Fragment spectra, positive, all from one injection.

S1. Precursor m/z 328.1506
(68.0493,8%) C4H6N+
(70.0649,9%) C4H8N+
(72.0805,12%) C4H10N+
(86.0962,9%) C5H12N+
(95.0603,16%) C5H7N2+
(123.0552,58%) C6H7N2O+
(139.0503,12%) C6H7N2O2+ loss of C8H15NO4
(151.0502,100%) C7H7N2O2+ loss of C7H15NO4
(179.0454,66%) C8H7N2O3+ loss of C6H15NO3
(197.0559,29%) C8H9N2O4+ loss of C6H13NO2
Annotation?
C14H22N3O6+; most likely C14H21N3O6 as [M+H]+. No structure assigned. Estimated probability 0.81. Elutes at 3.2 min.

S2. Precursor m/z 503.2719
(70.0649,16%) C4H8N+
(72.0805,8%) C4H10N+
(86.0962,100%) C5H12N+
(120.0803,7%) C8H10N+
(148.0604,18%) C5H10NO4+
(197.1282,10%) C10H17N2O2+
(209.0557,20%) C9H9N2O4+
(215.1393,41%) C10H19N2O3+
(243.1341,45%) C11H19N2O4+
(261.1449,53%) C11H21N2O5+
Identity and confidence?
C22H39N4O9+; most likely C22H38N4O9 as [M+H]+. No structure assigned. Estimated probability 0.97. Elutes at 3.3 min.

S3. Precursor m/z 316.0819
(70.0649,17%) C4H8N+
(72.0806,14%)
(84.0439,6%) C4H6NO+
(85.0282,46%) C4H5O2+
(86.0962,27%)
(114.0909,6%)
(144.0660,7%)
(161.0917,10%)
(186.0552,100%) C11H8NO2+ loss of C5H6O4
(316.0815,9%) C16H14NO6+ precursor
Which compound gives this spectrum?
Ion C16H14NO6+; neutral C16H13NO6, RDBE 11; structure open. Elutes at 3.3 min.

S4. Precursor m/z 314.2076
(72.0805,7%) C4H10N+
(86.0961,100%) C5H12N+
(98.0962,13%) C6H12N+
(112.1118,13%) C7H14N+
(128.1067,10%) C7H14NO+ loss of C8H14N2O3
(141.0659,10%) C6H9N2O2+ loss of C9H19NO2
(155.1178,35%) C8H15N2O+ loss of C7H13NO3
(159.0763,23%) C6H11N2O3+ loss of C9H17NO
(169.1336,11%) C9H17N2O+ loss of C6H11NO3
(201.1235,29%) C9H17N2O3+ loss of C6H11NO
What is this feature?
The ion is C15H28N3O4+. This ion alone may not settle the call. Estimated probability 0.95. Elutes at 3.3 min.

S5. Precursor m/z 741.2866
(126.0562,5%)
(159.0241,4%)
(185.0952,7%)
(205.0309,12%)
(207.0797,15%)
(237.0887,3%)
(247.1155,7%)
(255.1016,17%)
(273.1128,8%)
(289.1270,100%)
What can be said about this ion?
Unknown. Elutes at 3.3 min.

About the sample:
Species: Amycolatopsis japonicum
Acquired on: Orbitrap ID-X
Preparation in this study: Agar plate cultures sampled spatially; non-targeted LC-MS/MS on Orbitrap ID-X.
Setting: agar plate
Study: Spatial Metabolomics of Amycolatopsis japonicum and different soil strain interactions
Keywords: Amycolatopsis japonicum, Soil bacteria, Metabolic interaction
